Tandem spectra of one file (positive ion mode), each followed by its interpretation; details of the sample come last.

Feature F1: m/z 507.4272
89.058 (6), 97.101 (7, C7H13+), 105.063 (5), 109.100 (5, C8H13+), 119.084 (6, C9H11+), 133.087 (13), 144.077 (8), 155.187 (6), 167.996 (6), 169.191 (5), 173.132 (6, C13H17+), 175.028 (6), 177.113 (19), 179.110 (5), 226.217 (20), 227.152 (6), 239.151 (5), 244.224 (7), 254.144 (6), 269.217 (6), 269.283 (7, C18H37O+), 283.175 (37, C12H27O7+), 284.184 (8), 286.804 (8), 311.280 (6), 326.307 (6), 405.362 (7), 406.350 (10), 427.338 (100, C25H47O5+), 428.344 (40), 462.804 (7), 467.802 (6), 469.341 (10), 491.367 (11), 505.345 (16), 507.429 (21)
Annotation?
Composition C28H59O7+; not identified further. This ion alone may not settle the call. Confidence 0.91. RT 479 s.

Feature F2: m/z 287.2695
113.062 (5), 123.113 (6), 135.118 (7, C10H15+), 140.113 (5), 150.144 (5), 151.116 (5), 159.113 (5, C7H15N2O2+), 201.182 (6, C12H25O2+), 203.175 (6, C10H23N2O2+), 205.121 (5), 213.032 (6), 226.048 (8), 226.217 (100, C14H28NO+), 227.223 (25), 233.213 (5), 244.249 (5), 249.167 (6), 268.259 (6), 270.245 (13), 271.253 (8), 272.240 (7), 273.057 (5), 285.280 (10), 287.269 (41, C16H35N2O2+ (precursor))
Best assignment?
Composition C16H35N2O2+; not identified further. Confidence 0.91. RT 262 s.
Possible structures for C16H34N2O2 [M+H]+ (probability): N-[2-(2-hydroxyethylamino)ethyl]dodecanamide, CCCCCCCCCCCC(=O)NCCNCCO, p=0.17; N-[2-(2-aminoethoxy)ethyl]dodecanamide, CCCCCCCCCCCC(=O)NCCOCCN, p=0.09; 2-(dodecanoylamino)-N,N-dimethylethanamine oxide, CCCCCCCCCCCC(=O)NCC[N+](C)(C)[O-], p=0.03; something else, p=0.71

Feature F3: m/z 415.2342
105.070 (6, C8H9+), 107.086 (10, C8H11+), 115.956 (5), 121.048 (6, C4H9O4+), 125.095 (13, C8H13O+), 126.109 (5), 129.069 (9, C10H9+), 137.093 (5), 143.109 (6), 147.054 (5), 149.091 (5), 167.065 (6), 168.079 (5), 171.102 (13, C9H15O3+), 172.105 (6), 175.110 (5, C12H15O+), 189.113 (18, C9H17O4+), 207.099 (6, C12H15O3+), 209.121 (6), 211.132 (8, C12H19O3+), 213.115 (5), 227.129 (23, C12H19O4+), 228.129 (5), 245.142 (5), 252.164 (7), 261.111 (7), 264.126 (6), 267.134 (7, C18H19O2+), 301.089 (6, C13H17O8+), 310.164 (10), 365.233 (6), 366.085 (6), 392.185 (5), 397.221 (13, C21H33O7+), 398.223 (8), 415.231 (100)
Which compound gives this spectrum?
Composition C21H35O8+; not identified further. Possibly formed in the source. Confidence 0.96. RT 255 s.

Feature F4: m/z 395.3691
91.054 (3, C7H7+), 105.070 (4, C8H9+), 111.118 (2, C8H15+), 117.071 (7, C9H9+), 119.086 (3, C9H11+), 123.118 (4), 129.069 (2, C10H9+), 131.089 (3), 133.101 (12, C10H13+), 135.115 (4, C10H15+), 142.080 (3), 143.088 (3), 145.101 (14, C11H13+), 146.105 (2), 147.117 (5, C11H15+), 149.137 (3), 153.163 (2, C11H21+), 158.105 (3), 159.117 (9, C12H15+), 160.121 (4), 161.133 (2, C12H17+), 163.153 (3), 171.117 (3, C13H15+), 173.131 (3, C13H17+), 187.149 (2, C14H19+), 199.148 (6, C15H19+), 201.165 (3, C15H21+), 214.164 (2), 215.175 (3), 241.194 (7, C18H25+), 255.209 (5, C19H27+), 275.272 (8, C20H35+), 287.272 (3, C21H35+), 289.288 (4, C21H37+), 301.290 (3, C22H37+), 395.367 (100, C29H47+ (precursor))
What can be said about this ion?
Composition C29H47+; not identified further. Likely class: Steroids and steroid derivatives. Confidence 0.93. RT 428 s.

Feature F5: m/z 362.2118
105.035 (23, C7H5O+), 106.036 (5), 110.960 (8), 113.098 (5), 119.074 (5), 151.054 (9, C12H7+), 151.096 (11), 153.129 (5), 157.024 (5), 161.090 (5), 162.141 (5), 163.076 (29, C10H11O2+), 164.077 (11), 176.059 (11), 177.071 (14, C14H9+), 179.085 (5, C14H11+), 182.101 (5), 185.063 (5), 195.081 (5, C14H11O+), 203.074 (26), 204.081 (38, C15H10N+), 205.078 (13), 206.095 (8, C15H12N+), 208.081 (5), 220.068 (5), 232.075 (91, C16H10NO+), 233.076 (18), 234.081 (5), 250.087 (100, C16H12NO2+), 251.089 (39), 257.097 (5), 268.096 (5), 307.303 (5), 319.157 (5), 335.217 (5), 336.211 (5)
What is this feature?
[M+H]+ of C24H27NO2: Octocrylene, CCCCC(CC)COC(=O)C(C#N)=C(c1ccccc1)c1ccccc1, or an isomer much like it. Likely class: Benzene and substituted derivatives. Confidence 0.94. RT 438 s.
Possible structures for C24H27NO2 [M+H]+ (probability): Octocrylene, CCCCC(CC)COC(=O)C(C#N)=C(c1ccccc1)c1ccccc1, p=0.28; octan-2-yl 2-cyano-3,3-diphenylprop-2-enoate, CCCCCCC(C)OC(=O)C(C#N)=C(c1ccccc1)c1ccccc1, p=0.04; something else, p=0.68

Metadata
Source: Homo sapiens
MS platform: maXis
Material: skin swab
Study: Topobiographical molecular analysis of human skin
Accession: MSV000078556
